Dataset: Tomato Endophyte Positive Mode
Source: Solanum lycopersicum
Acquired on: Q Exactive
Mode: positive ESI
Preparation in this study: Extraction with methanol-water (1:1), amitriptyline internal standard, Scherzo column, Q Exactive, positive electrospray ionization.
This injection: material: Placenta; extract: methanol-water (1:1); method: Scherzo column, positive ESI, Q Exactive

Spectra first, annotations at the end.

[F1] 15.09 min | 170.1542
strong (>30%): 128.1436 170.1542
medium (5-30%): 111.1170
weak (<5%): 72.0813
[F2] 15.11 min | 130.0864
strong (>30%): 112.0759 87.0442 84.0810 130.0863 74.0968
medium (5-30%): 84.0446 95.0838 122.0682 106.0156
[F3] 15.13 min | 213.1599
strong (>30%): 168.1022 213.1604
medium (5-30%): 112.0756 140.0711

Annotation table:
F1 (170.1542): Ion C10H20NO+, likely [M+H]+ of C10H19NO; structure open.
F2 (130.0864): Ion C6H12NO2+, likely [M+H]+ of C6H11NO2; structure open.
Structure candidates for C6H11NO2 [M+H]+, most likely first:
- 4-(ethenylamino)butanoic acid, C=CNCCCC(=O)O (11%)
- 2-aminoethyl methacrylate, C=C(C)C(=O)OCCN (3%)
- not listed (86%)
F3 (213.1599): Ion C11H21N2O2+, likely [M+H]+ of C11H20N2O2; structure open.
